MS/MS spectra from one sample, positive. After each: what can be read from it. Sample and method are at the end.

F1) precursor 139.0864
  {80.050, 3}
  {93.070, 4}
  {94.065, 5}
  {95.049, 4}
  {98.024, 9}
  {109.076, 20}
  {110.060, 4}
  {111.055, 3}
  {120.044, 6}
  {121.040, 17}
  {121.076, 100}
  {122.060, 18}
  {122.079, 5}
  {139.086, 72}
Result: C7H11N2O+; most likely C7H10N2O as [M+H]+. No structure assigned. (p = 0.81). Elutes at 0.6 min.
Peak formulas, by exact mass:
- 94.065: C6H8N+ (CH3NO lost)
- 109.076: C6H9N2+ (CH2O lost)
- 110.060: C6H8NO+ (CH3N lost)
- 121.076: C7H9N2+ (H2O lost)
- 122.060: C7H8NO+ (NH3 lost)
- 139.086: precursor

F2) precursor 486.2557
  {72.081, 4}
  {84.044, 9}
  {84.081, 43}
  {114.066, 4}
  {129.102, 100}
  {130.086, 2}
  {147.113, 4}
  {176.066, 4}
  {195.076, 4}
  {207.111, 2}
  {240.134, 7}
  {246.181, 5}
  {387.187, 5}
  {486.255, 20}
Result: Ion formula C21H36N5O8+; adduct and structure open. (p = 0.91). Elutes at 0.7 min.
Peak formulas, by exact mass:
- 84.044: C4H6NO+
- 84.081: C5H10N+
- 129.102: C6H13N2O+
- 176.066: C5H10N3O4+
- 195.076: C9H11N2O3+
- 240.134: C11H18N3O3+
- 246.181: C11H24N3O3+
- 387.187: C16H27N4O7+ (C5H9NO lost)
- 486.255: precursor

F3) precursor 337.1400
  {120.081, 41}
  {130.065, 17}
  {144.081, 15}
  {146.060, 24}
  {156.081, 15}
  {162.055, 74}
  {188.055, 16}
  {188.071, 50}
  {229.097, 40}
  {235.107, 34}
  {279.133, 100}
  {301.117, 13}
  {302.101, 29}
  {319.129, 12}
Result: C16H21N2O6+; most likely C16H20N2O6 as [M+H]+. No structure assigned. (p = 0.91). Elutes at 0.9 min.
Peak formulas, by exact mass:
- 120.081: C8H10N+
- 130.065: C9H8N+
- 144.081: C10H10N+
- 146.060: C9H8NO+
- 156.081: C11H10N+
- 162.055: C9H8NO2+
- 188.055: C7H10NO5+
- 188.071: C11H10NO2+
- 229.097: C13H13N2O2+
- 235.107: C12H15N2O3+
- 279.133: C14H19N2O4+ (C2H2O2 lost)
- 301.117: C16H17N2O4+ (2 H2O lost)
- 302.101: C16H16NO5+ (H2O + NH3 lost)
- 319.129: C16H19N2O5+ (H2O lost)

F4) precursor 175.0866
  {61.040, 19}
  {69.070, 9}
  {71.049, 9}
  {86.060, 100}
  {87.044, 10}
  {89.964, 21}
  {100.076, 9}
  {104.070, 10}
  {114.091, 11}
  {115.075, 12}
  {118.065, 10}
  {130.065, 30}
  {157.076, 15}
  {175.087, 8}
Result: C10H11N2O+; most likely C10H10N2O as [M+H]+. No structure assigned. (p = 0.84). Elutes at 1.0 min.
Ranked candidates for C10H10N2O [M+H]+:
- 2-amino-1-(1H-indol-3-yl)ethanone, NCC(=O)c1c[nH]c2ccccc12 (13%)
- N-(1H-indol-3-ylmethyl)formamide, O=CNCc1c[nH]c2ccccc12 (3%)
- none of these (84%)
Peak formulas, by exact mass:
- 71.049: C4H7O+
- 86.060: C4H8NO+ (C6H3N lost)
- 118.065: C8H8N+ (C2H3NO lost)
- 130.065: C9H8N+ (CH3NO lost)
- 157.076: C10H9N2+ (H2O lost)
- 175.087: precursor

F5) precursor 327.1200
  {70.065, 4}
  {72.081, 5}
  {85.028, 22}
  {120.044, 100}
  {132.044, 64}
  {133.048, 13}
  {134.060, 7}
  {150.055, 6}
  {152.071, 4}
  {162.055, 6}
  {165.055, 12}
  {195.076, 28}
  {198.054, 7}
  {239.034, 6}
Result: C14H19N2O7+; most likely C14H18N2O7 as [M+H]+. No structure assigned. (p = 0.93). Elutes at 1.0 min.
Peak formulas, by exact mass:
- 70.065: C4H8N+
- 72.081: C4H10N+
- 85.028: C4H5O2+
- 120.044: C7H6NO+
- 132.044: C8H6NO+
- 134.060: C8H8NO+
- 150.055: C8H8NO2+
- 152.071: C8H10NO2+
- 162.055: C9H8NO2+
- 165.055: C9H9O3+
- 195.076: C9H11N2O3+
- 198.054: C12H8NO2+

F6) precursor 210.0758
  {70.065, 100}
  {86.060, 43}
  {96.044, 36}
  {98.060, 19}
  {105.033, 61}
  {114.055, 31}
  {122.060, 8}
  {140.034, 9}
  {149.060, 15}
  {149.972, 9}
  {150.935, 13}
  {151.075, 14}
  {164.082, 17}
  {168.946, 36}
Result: C10H12NO4+; most likely C10H11NO4 as [M+H]+. No structure assigned. (p = 0.93). Elutes at 1.0 min.
Peak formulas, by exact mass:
- 70.065: C4H8N+
- 86.060: C4H8NO+
- 96.044: C5H6NO+
- 98.060: C5H8NO+
- 105.033: C7H5O+
- 114.055: C5H8NO2+ (C5H4O2 lost)
- 122.060: C7H8NO+ (C3H4O3 lost)
- 140.034: C6H6NO3+ (C4H6O lost)
- 149.060: C9H9O2+ (CH3NO2 lost)
- 151.075: C9H11O2+ (CHNO2 lost)

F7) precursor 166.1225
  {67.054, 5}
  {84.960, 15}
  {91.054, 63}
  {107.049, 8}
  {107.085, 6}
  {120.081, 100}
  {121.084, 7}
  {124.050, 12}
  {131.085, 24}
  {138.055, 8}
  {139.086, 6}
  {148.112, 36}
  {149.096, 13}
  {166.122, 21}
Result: Ion formula C10H16NO+; adduct and structure open. (p = 1.00). Elutes at 1.2 min.
Peak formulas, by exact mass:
- 67.054: C5H7+ (C5H9NO lost)
- 91.054: C7H7+ (C3H9NO lost)
- 107.049: C7H7O+ (C3H9N lost)
- 107.085: C8H11+ (C2H5NO lost)
- 120.081: C8H10N+ (C2H6O lost)
- 131.085: C10H11+ (H2O + NH3 lost)
- 148.112: C10H14N+ (H2O lost)
- 149.096: C10H13O+ (NH3 lost)
- 166.122: precursor

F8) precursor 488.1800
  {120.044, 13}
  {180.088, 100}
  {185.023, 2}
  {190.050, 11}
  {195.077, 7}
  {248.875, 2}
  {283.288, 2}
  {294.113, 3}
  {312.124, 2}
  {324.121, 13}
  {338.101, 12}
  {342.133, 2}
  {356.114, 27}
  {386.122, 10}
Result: Unassigned. Elutes at 1.2 min.

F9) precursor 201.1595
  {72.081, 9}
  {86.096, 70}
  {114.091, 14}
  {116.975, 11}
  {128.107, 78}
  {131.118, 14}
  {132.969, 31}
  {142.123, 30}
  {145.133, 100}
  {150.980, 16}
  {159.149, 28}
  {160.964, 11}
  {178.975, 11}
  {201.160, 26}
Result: C10H21N2O2+; most likely C10H20N2O2 as [M+H]+. No structure assigned. Likely class: Carboxylic acids and derivatives. (p = 0.93). Elutes at 1.2 min.
Peak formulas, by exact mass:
- 72.081: C4H10N+
- 86.096: C5H12N+
- 114.091: C6H12NO+ (C4H9NO lost)
- 128.107: C7H14NO+ (C3H7NO lost)
- 131.118: C6H15N2O+ (C4H6O lost)
- 142.123: C8H16NO+ (C2H5NO lost)
- 145.133: C7H17N2O+ (C3H4O lost)
- 159.149: C8H19N2O+ (C2H2O lost)
- 201.160: precursor

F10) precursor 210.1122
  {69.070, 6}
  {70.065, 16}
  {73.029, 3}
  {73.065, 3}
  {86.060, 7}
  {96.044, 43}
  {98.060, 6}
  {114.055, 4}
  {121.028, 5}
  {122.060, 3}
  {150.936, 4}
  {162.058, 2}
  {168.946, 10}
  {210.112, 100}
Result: Ion formula C11H16NO3+; adduct and structure open. (p = 0.98). Elutes at 1.3 min.
Peak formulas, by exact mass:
- 69.070: C5H9+
- 70.065: C4H8N+
- 73.029: C3H5O2+
- 73.065: C4H9O+
- 86.060: C4H8NO+
- 96.044: C5H6NO+
- 98.060: C5H8NO+
- 114.055: C5H8NO2+ (C6H8O lost)
- 121.028: C7H5O2+ (C4H11NO lost)
- 122.060: C7H8NO+ (C4H8O2 lost)
- 210.112: precursor

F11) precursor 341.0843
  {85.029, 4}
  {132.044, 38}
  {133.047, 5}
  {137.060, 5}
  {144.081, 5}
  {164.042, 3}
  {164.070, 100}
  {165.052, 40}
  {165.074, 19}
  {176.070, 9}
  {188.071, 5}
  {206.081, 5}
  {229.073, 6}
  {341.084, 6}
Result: No annotation. Elutes at 1.3 min.

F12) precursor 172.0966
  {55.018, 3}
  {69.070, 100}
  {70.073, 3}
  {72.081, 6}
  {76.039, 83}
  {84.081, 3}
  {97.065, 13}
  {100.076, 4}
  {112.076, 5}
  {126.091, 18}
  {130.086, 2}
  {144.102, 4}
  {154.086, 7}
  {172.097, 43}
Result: Ion formula C8H14NO3+; adduct and structure open. Likely class: Carboxylic acids and derivatives. (p = 1.00). Elutes at 1.3 min.
Peak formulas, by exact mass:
- 69.070: C5H9+
- 72.081: C4H10N+
- 76.039: C2H6NO2+ (C6H8O lost)
- 97.065: C6H9O+ (C2H5NO2 lost)
- 100.076: C5H10NO+ (C3H4O2 lost)
- 112.076: C6H10NO+ (C2H4O2 lost)
- 126.091: C7H12NO+ (CH2O2 lost)
- 144.102: C7H14NO2+ (CO lost)
- 154.086: C8H12NO2+ (H2O lost)
- 172.097: precursor

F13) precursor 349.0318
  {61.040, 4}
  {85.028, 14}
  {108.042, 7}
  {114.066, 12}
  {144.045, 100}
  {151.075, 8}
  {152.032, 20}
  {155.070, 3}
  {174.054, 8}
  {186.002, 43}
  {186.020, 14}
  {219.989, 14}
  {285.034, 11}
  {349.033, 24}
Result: C10H18N2NaO4S3+; most likely C10H18N2O4S3 as [M+Na]+. No structure assigned. Likely class: Carboxylic acids and derivatives. (p = 0.98). Elutes at 1.3 min.
Ranked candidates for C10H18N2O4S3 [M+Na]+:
- CC(=O)NC(CSC(S)=NCCC[S+](C)[O-])C(=O)O (48%)
- none of these (52%)
Peak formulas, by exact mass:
- 85.028: C4H5O2+
- 108.042: C4H7NNaO+
- 151.075: C9H11O2+
- 152.032: C5H7NNaO3+
- 174.054: C10H8NO2+
- 186.002: C5H9NNaOS2+
- 186.020: C5H9NNaO3S+
- 219.989: C5H11NNaOS3+
- 285.034: C9H14N2NaO3S2+ (CH4OS lost)
- 349.033: precursor

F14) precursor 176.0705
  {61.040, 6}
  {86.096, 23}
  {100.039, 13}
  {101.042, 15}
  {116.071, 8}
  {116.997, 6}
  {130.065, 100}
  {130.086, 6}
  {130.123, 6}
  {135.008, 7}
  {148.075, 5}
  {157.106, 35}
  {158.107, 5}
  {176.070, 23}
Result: C10H10NO2+; most likely C10H9NO2 as [M+H]+. No structure assigned. (p = 0.92). Elutes at 1.4 min.
Ranked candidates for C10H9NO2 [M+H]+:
- Indole-3-acetic acid, O=C(O)Cc1c[nH]c2ccccc12 (26%)
- none of these (74%)
Peak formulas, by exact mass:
- 100.039: C4H6NO2+ (C6H4 lost)
- 130.065: C9H8N+ (CH2O2 lost)
- 148.075: C9H10NO+ (CO lost)
- 176.070: precursor

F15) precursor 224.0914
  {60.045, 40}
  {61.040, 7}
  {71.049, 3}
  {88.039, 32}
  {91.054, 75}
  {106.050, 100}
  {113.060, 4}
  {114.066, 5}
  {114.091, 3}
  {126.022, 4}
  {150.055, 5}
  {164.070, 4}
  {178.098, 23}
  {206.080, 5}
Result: [M+H]+ of C11H13NO4; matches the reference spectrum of O=C(Cc1ccccc1)NC(CO)C(=O)O. Stereochemistry is not determined. Elutes at 1.5 min.
Peak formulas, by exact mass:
- 60.045: C2H6NO+
- 88.039: C3H6NO2+
- 91.054: C7H7+ benzyl/tropylium
- 106.050: C3H8NO3+
- 206.080: C11H12NO3+ (H2O lost)

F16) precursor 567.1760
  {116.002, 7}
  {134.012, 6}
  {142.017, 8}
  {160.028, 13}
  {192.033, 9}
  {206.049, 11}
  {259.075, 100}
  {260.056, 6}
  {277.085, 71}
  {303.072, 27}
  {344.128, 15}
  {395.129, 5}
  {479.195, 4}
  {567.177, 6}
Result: Unknown. Elutes at 1.5 min.

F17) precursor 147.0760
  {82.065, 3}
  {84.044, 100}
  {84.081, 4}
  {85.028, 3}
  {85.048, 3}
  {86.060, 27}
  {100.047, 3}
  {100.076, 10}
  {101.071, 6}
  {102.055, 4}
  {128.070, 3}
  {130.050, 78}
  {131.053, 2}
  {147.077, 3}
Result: [M+H]+, C5H10N2O3, N=C(O)CCC(N)C(=O)O, Glutamine [level 2] Isomers are not excluded. Belongs to Organic acids and derivatives / Carboxylic acids and derivatives. Elutes at 1.6 min.
Peak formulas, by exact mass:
- 84.044: C4H6NO+ (CH5NO2 lost)
- 85.028: C4H5O2+ (CH6N2O lost)
- 101.071: C4H9N2O+ (CH2O2 lost)
- 102.055: C4H8NO2+ (CH3NO lost)
- 130.050: C5H8NO3+ (NH3 lost)
- 147.077: precursor

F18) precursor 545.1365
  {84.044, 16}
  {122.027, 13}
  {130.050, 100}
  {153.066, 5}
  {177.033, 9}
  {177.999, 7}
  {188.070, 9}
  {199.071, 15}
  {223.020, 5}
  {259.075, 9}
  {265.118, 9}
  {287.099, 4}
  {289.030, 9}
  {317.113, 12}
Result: C21H29N4O9S2+; most likely C21H28N4O9S2 as [M+H]+. No structure assigned. (p = 0.97). Elutes at 1.7 min.
Ranked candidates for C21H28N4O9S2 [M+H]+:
- NC(CSSCC(NC(=O)CCC(NC(=O)Cc1ccccc1)C(=O)O)C(=O)NCC(=O)O)C(=O)O (in silico) (20%)
- none of these (80%)
Peak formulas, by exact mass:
- 84.044: C4H6NO+
- 122.027: C3H8NO2S+
- 130.050: C5H8NO3+
- 153.066: C7H9N2O2+
- 188.070: C11H10NO2+
- 199.071: C8H11N2O4+
- 265.118: C13H17N2O4+

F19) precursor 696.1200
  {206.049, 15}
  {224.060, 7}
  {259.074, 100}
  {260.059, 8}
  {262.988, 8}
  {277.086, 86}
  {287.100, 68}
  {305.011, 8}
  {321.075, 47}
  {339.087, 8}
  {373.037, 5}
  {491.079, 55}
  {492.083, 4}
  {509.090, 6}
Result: Unknown. Elutes at 1.7 min.

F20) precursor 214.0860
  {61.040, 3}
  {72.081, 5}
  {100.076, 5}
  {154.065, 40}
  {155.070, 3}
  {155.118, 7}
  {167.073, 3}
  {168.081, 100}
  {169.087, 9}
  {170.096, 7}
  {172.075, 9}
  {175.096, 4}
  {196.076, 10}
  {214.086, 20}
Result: Ion formula C13H12NO2+; adduct and structure open. (p = 1.00). Elutes at 1.8 min.
Peak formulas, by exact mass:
- 154.065: C11H8N+ (C2H4O2 lost)
- 168.081: C12H10N+ (CH2O2 lost)
- 170.096: C12H12N+ (CO2 lost)
- 172.075: C11H10NO+ (C2H2O lost)
- 196.076: C13H10NO+ (H2O lost)
- 214.086: precursor

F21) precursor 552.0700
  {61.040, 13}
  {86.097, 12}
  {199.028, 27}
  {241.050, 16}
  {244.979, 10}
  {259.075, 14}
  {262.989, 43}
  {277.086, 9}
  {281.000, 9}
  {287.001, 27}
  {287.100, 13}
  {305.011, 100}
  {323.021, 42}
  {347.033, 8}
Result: No annotation. Elutes at 1.8 min.

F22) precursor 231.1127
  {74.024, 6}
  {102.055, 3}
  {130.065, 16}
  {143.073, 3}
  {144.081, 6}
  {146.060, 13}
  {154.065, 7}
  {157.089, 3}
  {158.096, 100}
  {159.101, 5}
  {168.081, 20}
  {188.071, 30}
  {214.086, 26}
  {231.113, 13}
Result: [M+H]+ of Tetrahydroharman-3-carboxylic acid (C13H14N2O2); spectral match. CC1NC(C(=O)O)Cc2c1[nH]c1ccccc21. Elutes at 1.9 min.
Peak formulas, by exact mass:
- 74.024: C2H4NO2+
- 102.055: C4H8NO2+
- 130.065: C9H8N+ indolylmethyl (quinolinium)
- 144.081: C10H10N+ (C3H5NO2 lost)
- 146.060: C9H8NO+ (C4H7NO lost)
- 154.065: C11H8N+ (C2H7NO2 lost)
- 158.096: C11H12N+ (C2H3NO2 lost)
- 168.081: C12H10N+ (CH5NO2 lost)
- 188.071: C11H10NO2+ (C2H5N lost)
- 214.086: C13H12NO2+ (NH3 lost)
- 231.113: precursor

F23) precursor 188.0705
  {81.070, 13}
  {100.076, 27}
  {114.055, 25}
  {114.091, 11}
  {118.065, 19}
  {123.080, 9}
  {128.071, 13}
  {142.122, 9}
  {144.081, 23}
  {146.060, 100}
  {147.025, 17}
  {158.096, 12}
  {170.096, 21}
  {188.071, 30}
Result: Ion formula C11H10NO2+; adduct and structure open. May be an in-source fragment. (p = 1.00). Elutes at 1.9 min.
Peak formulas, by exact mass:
- 118.065: C8H8N+ (C3H2O2 lost)
- 144.081: C10H10N+ (CO2 lost)
- 146.060: C9H8NO+ (C2H2O lost)
- 188.071: precursor

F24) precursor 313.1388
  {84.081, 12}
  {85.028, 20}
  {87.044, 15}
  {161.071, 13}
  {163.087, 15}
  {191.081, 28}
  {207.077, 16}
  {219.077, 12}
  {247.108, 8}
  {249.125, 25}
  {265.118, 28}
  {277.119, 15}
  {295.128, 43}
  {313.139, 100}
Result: Ion formula C14H21N2O6+; adduct and structure open. (p = 0.96). Elutes at 1.9 min.
Peak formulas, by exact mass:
- 84.081: C5H10N+
- 85.028: C4H5O2+
- 87.044: C4H7O2+
- 161.071: C9H9N2O+
- 163.087: C9H11N2O+
- 191.081: C10H11N2O2+
- 207.077: C10H11N2O3+
- 219.077: C11H11N2O3+ (C3H10O3 lost)
- 247.108: C13H15N2O3+ (CH6O3 lost)
- 265.118: C13H17N2O4+ (CH4O2 lost)
- 277.119: C14H17N2O4+ (2 H2O lost)
- 295.128: C14H19N2O5+ (H2O lost)
- 313.139: precursor

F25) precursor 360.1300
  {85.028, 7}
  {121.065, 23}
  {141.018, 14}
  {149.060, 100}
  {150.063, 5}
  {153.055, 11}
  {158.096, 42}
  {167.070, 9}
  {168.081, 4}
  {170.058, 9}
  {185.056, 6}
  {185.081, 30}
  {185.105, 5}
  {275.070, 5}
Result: Ion formula C15H22NO9+; adduct and structure open. Likely class: Organooxygen compounds. (p = 0.94). Elutes at 1.9 min.
Peak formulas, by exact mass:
- 85.028: C4H5O2+
- 121.065: C8H9O+
- 141.018: C6H5O4+
- 149.060: C9H9O2+
- 153.055: C8H9O3+
- 158.096: C11H12N+
- 167.070: C9H11O3+
- 185.081: C9H13O4+

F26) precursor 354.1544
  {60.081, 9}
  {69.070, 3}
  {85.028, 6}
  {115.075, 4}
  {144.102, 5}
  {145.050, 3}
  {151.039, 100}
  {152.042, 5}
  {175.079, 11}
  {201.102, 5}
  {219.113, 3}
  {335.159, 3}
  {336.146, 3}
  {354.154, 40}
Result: Ion formula C17H24NO7+; adduct and structure open. (p = 0.98). Elutes at 2.0 min.
Peak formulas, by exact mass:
- 60.081: C3H10N+
- 85.028: C4H5O2+
- 144.102: C7H14NO2+
- 151.039: C8H7O3+
- 354.154: precursor

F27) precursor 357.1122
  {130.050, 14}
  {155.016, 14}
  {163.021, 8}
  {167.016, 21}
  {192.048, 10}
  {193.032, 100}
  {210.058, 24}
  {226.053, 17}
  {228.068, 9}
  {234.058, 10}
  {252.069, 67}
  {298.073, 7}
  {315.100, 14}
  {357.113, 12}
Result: C15H21N2O6S+; most likely C15H20N2O6S as [M+H]+. No structure assigned. (p = 0.98). Elutes at 2.1 min.
Peak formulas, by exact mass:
- 130.050: C5H8NO3+
- 155.016: C7H7O2S+
- 163.021: C9H7OS+
- 167.016: C8H7O2S+
- 192.048: C10H10NOS+
- 193.032: C10H9O2S+
- 210.058: C10H12NO2S+
- 226.053: C10H12NO3S+
- 228.068: C10H14NO3S+
- 234.058: C12H12NO2S+
- 252.069: C12H14NO3S+
- 298.073: C13H16NO5S+ (C2H5NO lost)
- 315.100: C13H19N2O5S+ (C2H2O lost)
- 357.113: precursor

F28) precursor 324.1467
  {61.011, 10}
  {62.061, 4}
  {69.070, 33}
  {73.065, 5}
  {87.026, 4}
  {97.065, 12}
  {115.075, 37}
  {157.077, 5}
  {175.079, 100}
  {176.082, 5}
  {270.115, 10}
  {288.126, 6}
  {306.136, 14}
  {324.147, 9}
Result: Best formula C13H25NO6S as [M+H]+; not identified further. Elutes at 2.1 min.
Peak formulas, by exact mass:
- 61.011: C2H5S+
- 69.070: C5H9+
- 73.065: C4H9O+
- 97.065: C6H9O+
- 115.075: C6H11O2+
- 175.079: C8H15O2S+
- 270.115: C13H20NO3S+ (3 H2O lost)
- 288.126: C13H22NO4S+ (2 H2O lost)
- 306.136: C13H24NO5S+ (H2O lost)
- 324.147: precursor

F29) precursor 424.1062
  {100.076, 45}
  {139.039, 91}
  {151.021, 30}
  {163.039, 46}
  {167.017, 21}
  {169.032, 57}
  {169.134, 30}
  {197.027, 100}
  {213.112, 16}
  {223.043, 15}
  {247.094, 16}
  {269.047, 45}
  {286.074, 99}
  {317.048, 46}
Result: C19H22NO8S+; most likely C19H21NO8S as [M+H]+. No structure assigned. (p = 0.91). Elutes at 2.1 min.
Peak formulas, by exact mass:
- 100.076: C5H10NO+
- 139.039: C7H7O3+
- 151.021: C8H7OS+
- 163.039: C9H7O3+
- 167.017: C8H7O2S+
- 169.032: C8H9O2S+
- 197.027: C9H9O3S+
- 213.112: C11H17O4+
- 223.043: C11H11O3S+
- 269.047: C12H13O5S+
- 286.074: C12H16NO5S+
- 317.048: C16H13O5S+

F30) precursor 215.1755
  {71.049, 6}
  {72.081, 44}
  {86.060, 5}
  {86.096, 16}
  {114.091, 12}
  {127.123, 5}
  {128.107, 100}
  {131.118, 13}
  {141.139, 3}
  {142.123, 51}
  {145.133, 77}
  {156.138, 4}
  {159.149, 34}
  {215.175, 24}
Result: Level 3: related to the [M+H]+ ion of a known compound, CCC(=O)NCCCCCNC(C)=O, with +CH2 (+14.0157 Da). Formula C11H22N2O2, [M+H]+. Reads as one more CH2 (methylated form or homolog). The link is tentative. Elutes at 2.1 min.
Peak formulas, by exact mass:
- 71.049: C4H7O+
- 72.081: C4H10N+
- 86.060: C4H8NO+
- 86.096: C5H12N+
- 114.091: C6H12NO+
- 127.123: C7H15N2+ (C4H8O2 lost)
- 128.107: C7H14NO+ (C4H9NO lost)
- 131.118: C6H15N2O+ (C5H8O lost)
- 141.139: C8H17N2+ (C3H6O2 lost)
- 142.123: C8H16NO+ (C3H7NO lost)
- 145.133: C7H17N2O+ (C4H6O lost)
- 156.138: C9H18NO+ (C2H5NO lost)
- 159.149: C8H19N2O+ (C3H4O lost)
- 215.175: precursor

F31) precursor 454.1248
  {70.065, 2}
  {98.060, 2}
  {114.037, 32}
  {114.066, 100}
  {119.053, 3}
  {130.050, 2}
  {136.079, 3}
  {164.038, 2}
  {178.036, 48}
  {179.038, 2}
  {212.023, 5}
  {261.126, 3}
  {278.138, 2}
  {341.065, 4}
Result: No confident match or formula. Elutes at 2.1 min.

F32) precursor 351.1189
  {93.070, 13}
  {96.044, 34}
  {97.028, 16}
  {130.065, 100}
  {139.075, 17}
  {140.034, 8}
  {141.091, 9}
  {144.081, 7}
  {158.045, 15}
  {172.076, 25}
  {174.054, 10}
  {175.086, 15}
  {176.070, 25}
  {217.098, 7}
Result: C16H19N2O7+; most likely C16H18N2O7 as [M+H]+. No structure assigned. (p = 0.98). Elutes at 2.2 min.
Peak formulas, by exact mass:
- 93.070: C7H9+
- 96.044: C5H6NO+
- 97.028: C5H5O2+
- 130.065: C9H8N+
- 139.075: C8H11O2+
- 140.034: C6H6NO3+
- 141.091: C8H13O2+
- 144.081: C10H10N+
- 158.045: C6H8NO4+
- 172.076: C11H10NO+
- 174.054: C10H8NO2+
- 175.086: C10H11N2O+
- 176.070: C10H10NO2+

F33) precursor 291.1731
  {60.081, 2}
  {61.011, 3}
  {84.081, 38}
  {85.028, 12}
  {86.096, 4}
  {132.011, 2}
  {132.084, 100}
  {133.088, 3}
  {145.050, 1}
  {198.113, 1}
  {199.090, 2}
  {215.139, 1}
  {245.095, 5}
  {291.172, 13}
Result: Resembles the [M+H]+ spectrum of Met-Leu (CSCCC(N)C(=O)NC(CC(C)C)C(=O)O, m/z 263.1424); the precursor differs by +C2H4. Likely C13H26N2O3S, observed as [M+H]+. The formula is firmer than the structure. Elutes at 2.2 min.
Peak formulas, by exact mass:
- 61.011: C2H5S+
- 84.081: C5H10N+
- 86.096: C5H12N+
- 132.084: C6H14NS+
- 198.113: C10H16NO3+ (C3H11NS lost)
- 215.139: C10H19N2O3+ (C3H8S lost)
- 291.172: precursor

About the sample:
Species: Homo sapiens
MS platform: Q Exactive
Preparation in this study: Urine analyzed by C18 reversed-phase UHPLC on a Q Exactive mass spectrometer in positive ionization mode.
Material: urine
Clinical group: healthy
Method: C18 RP-UHPLC positive mode, Q Exactive
Title: SEED Grants - - Urine
